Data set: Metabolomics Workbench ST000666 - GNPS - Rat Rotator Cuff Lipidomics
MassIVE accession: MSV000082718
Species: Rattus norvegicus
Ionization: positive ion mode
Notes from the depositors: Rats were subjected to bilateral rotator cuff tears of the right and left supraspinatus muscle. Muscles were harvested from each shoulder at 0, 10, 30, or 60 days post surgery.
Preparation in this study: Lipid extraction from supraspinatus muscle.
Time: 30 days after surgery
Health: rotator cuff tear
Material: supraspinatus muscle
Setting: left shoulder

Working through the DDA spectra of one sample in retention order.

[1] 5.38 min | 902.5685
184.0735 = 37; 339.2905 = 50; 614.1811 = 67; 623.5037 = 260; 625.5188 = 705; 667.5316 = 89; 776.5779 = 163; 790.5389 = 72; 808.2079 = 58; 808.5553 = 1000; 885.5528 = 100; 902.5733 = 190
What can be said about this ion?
Unknown.

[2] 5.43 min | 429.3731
149.0954 = 49 = C10H13O+; 163.1108 = 106; 165.0903 = 470 = C10H13O2+; 175.1109 = 35 = C12H15O+; 177.0906 = 65 = C11H13O2+; 191.1061 = 68 = C12H15O2+; 201.1263 = 25 = C14H17O+; 205.1216 = 85 = C13H17O2+; 219.1375 = 55 = C14H19O2+; 233.1530 = 30 = C15H21O2+; 247.1689 = 21 = C16H23O2+; 275.1994 = 24 = C18H27O2+; 289.2155 = 28 = C19H29O2+; 303.2325 = 28 = C20H31O2+; 373.3103 = 22 = C25H41O2+; 401.3406 = 52 = C27H45O2+; 411.3627 = 45 = C29H47O+; 429.3723 = 1000 = precursor
Best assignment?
Ion formula C29H49O2+; adduct and structure open. (p = 0.99)

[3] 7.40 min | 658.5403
293.2269 = 73 = C22H29+; 311.2372 = 122 = C22H31O+; 313.2746 = 1000 = C19H37O3+; 385.2739 = 193 = C25H37O3+; 548.5409 = 36; 605.5510 = 56; 623.5031 = 122 = C41H67O4+; 624.6043 = 635; 641.5142 = 203 = C41H69O5+; 658.5400 = 893 = precursor
What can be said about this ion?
Level 3: DG 16:0_22:6 | C41H68O5 | [M+NH4]+.

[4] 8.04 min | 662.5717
203.1796 = 93 = C15H23+; 269.2268 = 145 = C20H29+; 287.2376 = 247 = C20H31O+; 341.3050 = 1000 = C21H41O3+; 361.2744 = 287 = C23H37O3+; 627.5340 = 260 = C41H71O4+; 645.5431 = 447 = C41H73O5+; 657.5059 = 60; 662.5699 = 567 = precursor
What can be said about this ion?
diacylglycerol; DG 18:0_20:4; C41H72O5; [M+NH4]+.

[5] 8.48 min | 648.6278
252.2689 = 34; 262.2531 = 32; 264.2690 = 375 = C18H34N+; 282.2796 = 55 = C18H36NO+; 612.6079 = 99 = C42H78NO+; 630.6191 = 1000 = C42H80NO2+; 648.6294 = 176 = precursor
Best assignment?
Head-group and chain ions give ceramide: Cer 18:1;O2/24:1, C42H81NO3, [M+H]+. Double-bond positions are not determined.

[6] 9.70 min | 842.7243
261.2213 = 37 = C18H29O+; 496.4441 = 21; 497.4434 = 20; 543.4395 = 42 = C35H59O4+; 545.4547 = 420 = C35H61O4+; 547.4702 = 424 = C35H63O4+; 569.4525 = 22; 571.4706 = 296 = C37H63O4+; 573.4861 = 111 = C37H65O4+; 597.4862 = 350 = C39H65O4+; 599.5021 = 130 = C39H67O4+; 601.5165 = 27 = C39H69O4+; 625.5148 = 17; 807.6844 = 50 = C53H91O5+; 821.6616 = 65; 825.6946 = 318 = C53H93O6+; 840.0511 = 28; 842.7198 = 1000 = precursor
Annotation?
Lipid: TG 50:5 (C53H92O6, [M+NH4]+).

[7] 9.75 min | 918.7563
267.2108 = 22 = C20H27+; 285.2214 = 32 = C20H29O+; 287.2363 = 24 = C20H31O+; 335.2587 = 20 = C21H35O3+; 337.2739 = 69 = C21H37O3+; 597.4862 = 345 = C39H65O4+; 599.5015 = 473 = C39H67O4+; 603.5343 = 25 = C39H71O4+; 605.5483 = 38 = C39H73O4+; 617.5129 = 59 = C39H69O5+; 619.5266 = 66 = C39H71O5+; 621.4871 = 298 = C41H65O4+; 623.5034 = 121 = C41H67O4+; 883.7324 = 58; 901.7291 = 288 = C59H97O6+; 904.7466 = 51; 915.8458 = 33; 918.7538 = 1000 = precursor
What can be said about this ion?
triacylglycerol; TG 56:9; C59H96O6; [M+NH4]+.

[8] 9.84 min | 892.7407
547.4724 = 136 = C35H63O4+; 571.4713 = 63 = C37H63O4+; 575.5035 = 59 = C37H67O4+; 577.5195 = 187 = C37H69O4+; 579.5333 = 24; 591.4987 = 36 = C37H67O5+; 593.5146 = 70 = C37H69O5+; 601.5185 = 61 = C39H69O4+; 619.5286 = 147 = C39H71O5+; 623.5045 = 26; 857.7626 = 34; 874.6999 = 723 = C57H94O6+•; 875.7539 = 103; 892.7531 = 1000
Identity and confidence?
Ion C57H98NO6+, likely [M+NH4]+ of C57H94O6; structure open. (p = 0.91)

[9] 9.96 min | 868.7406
285.2425 = 29; 293.2270 = 51 = C22H29+; 311.2374 = 96 = C22H31O+; 313.2740 = 33; 523.4705 = 835 = C33H63O4+; 549.4872 = 39 = C35H65O4+; 595.4713 = 324 = C39H63O4+; 623.5029 = 314 = C41H67O4+; 851.7121 = 159 = C55H95O6+; 863.6925 = 115; 865.9852 = 29; 868.7369 = 1000 = precursor
Identity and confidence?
triacylglycerol; TG 52:6; C55H94O6; [M+NH4]+.

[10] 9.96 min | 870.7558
261.2218 = 105 = C18H29O+; 263.2372 = 85 = C18H31O+; 337.2744 = 69 = C21H37O3+; 523.4698 = 84 = C33H63O4+; 524.4754 = 67; 525.4760 = 69; 547.4722 = 65 = C35H63O4+; 571.4708 = 403 = C37H63O4+; 573.4852 = 1000 = C37H65O4+; 575.5003 = 655 = C37H67O4+; 597.4848 = 625 = C39H65O4+; 599.5003 = 805 = C39H67O4+; 601.5170 = 279 = C39H69O4+; 625.5156 = 63 = C41H69O4+; 835.7171 = 169 = C55H95O5+; 853.7252 = 805 = C55H97O6+; 867.9996 = 72; 870.7518 = 731 = precursor
Annotation?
Level 3: TG 52:5 | C55H96O6 | [M+NH4]+.

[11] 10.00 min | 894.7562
293.2272 = 59 = C22H29+; 311.2398 = 127; 313.2751 = 47 = C19H37O3+; 549.4868 = 904 = C35H65O4+; 573.4879 = 60 = C37H65O4+; 575.5037 = 149 = C37H67O4+; 595.4730 = 52 = C39H63O4+; 597.4883 = 36; 621.4883 = 365 = C41H65O4+; 623.5036 = 326 = C41H67O4+; 649.5207 = 53 = C43H69O4+; 875.7131 = 67; 877.7297 = 235 = C57H97O6+; 891.6937 = 52; 891.9241 = 36; 894.7543 = 1000 = precursor
Which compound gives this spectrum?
triacylglycerol; TG 54:7; C57H96O6; [M+NH4]+.

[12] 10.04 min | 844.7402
203.1790 = 38 = C15H23+; 269.2265 = 50 = C20H29+; 285.2426 = 42 = C17H33O3+; 287.2371 = 81 = C20H31O+; 313.2739 = 53 = C19H37O3+; 523.4707 = 708 = C33H63O4+; 545.4558 = 31 = C35H61O4+; 547.4714 = 35 = C35H63O4+; 551.5030 = 48 = C35H67O4+; 571.4716 = 292 = C37H63O4+; 575.5018 = 50 = C37H67O4+; 577.5195 = 124 = C37H69O4+; 599.5024 = 208 = C39H67O4+; 827.7128 = 180 = C53H95O6+; 835.7482 = 31; 837.6957 = 88; 842.0627 = 27; 844.7372 = 1000 = precursor
What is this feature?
[M+NH4]+ of TG 50:4, C53H94O6 (rule-based lipid annotation). Only the total of carbons and double bonds is known.

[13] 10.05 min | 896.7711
261.2216 = 69 = C18H29O+; 263.2375 = 66 = C18H31O+; 337.2746 = 69 = C21H37O3+; 547.4709 = 73 = C35H63O4+; 549.4865 = 146 = C35H65O4+; 573.4866 = 91 = C37H65O4+; 575.5026 = 264 = C37H67O4+; 597.4856 = 602 = C39H65O4+; 599.5004 = 1000 = C39H67O4+; 601.5156 = 614 = C39H69O4+; 603.5333 = 101 = C39H71O4+; 623.5021 = 243 = C41H67O4+; 625.5181 = 191 = C41H69O4+; 651.5340 = 65 = C43H71O4+; 861.7325 = 137 = C57H97O5+; 879.7410 = 958 = C57H99O6+; 893.9326 = 61; 896.7678 = 887 = precursor
Annotation?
[M+NH4]+ of TG 54:6, C57H98O6 (rule-based lipid annotation).

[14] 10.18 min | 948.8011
313.2534 = 20 = C22H33O+; 575.5003 = 21 = C37H67O4+; 599.5029 = 51 = C39H67O4+; 601.5180 = 209 = C39H69O4+; 602.5196 = 25; 603.5275 = 32; 604.5312 = 19 = C38H70NO4+; 623.5006 = 25 = C41H67O4+; 625.5163 = 28 = C41H69O4+; 627.5339 = 101 = C41H71O4+; 629.5485 = 16 = C41H73O4+; 649.5187 = 154 = C43H69O4+; 651.5339 = 181 = C43H71O4+; 675.5335 = 21 = C45H71O4+; 901.7535 = 47 = C59H99NO5+•; 913.7630 = 16 = C61H101O5+; 931.7747 = 196 = C61H103O6+; 948.7996 = 1000 = precursor
What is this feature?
Ion formula C61H106NO6+; adduct and structure open. Class: Glycerolipids. (p = 0.99)

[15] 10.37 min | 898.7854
203.1791 = 18 = C15H23+; 269.2267 = 23 = C20H29+; 287.2373 = 37 = C20H31O+; 313.2732 = 36 = C19H37O3+; 339.2899 = 23 = C21H39O3+; 551.5022 = 113 = C35H67O4+; 575.5028 = 18 = C37H67O4+; 577.5180 = 441 = C37H69O4+; 579.5333 = 80 = C37H71O4+; 597.4864 = 49 = C39H65O4+; 599.5034 = 117 = C39H67O4+; 601.5172 = 43 = C39H69O4+; 623.4999 = 21; 625.5187 = 193 = C41H69O4+; 879.7419 = 380; 881.7592 = 133 = C57H101O6+; 895.9380 = 14; 898.7841 = 1000 = precursor
Which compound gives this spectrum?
triacylglycerol; TG 54:5; C57H100O6; [M+NH4]+.

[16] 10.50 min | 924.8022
293.2271 = 15; 311.2365 = 33 = C22H31O+; 341.3044 = 12; 579.5336 = 393 = C37H71O4+; 599.5034 = 26 = C39H67O4+; 601.5200 = 50 = C39H69O4+; 603.5334 = 24 = C39H71O4+; 615.5355 = 61 = C40H71O4+; 617.5497 = 87 = C40H73O4+; 623.5033 = 110 = C41H67O4+; 651.5342 = 104 = C43H71O4+; 897.7895 = 21 = C58H105O6+; 907.7739 = 59 = C59H103O6+; 914.8183 = 112; 924.8000 = 1000 = precursor
Best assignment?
[M+NH4]+ of TG 56:6, C59H102O6 (rule-based lipid annotation).
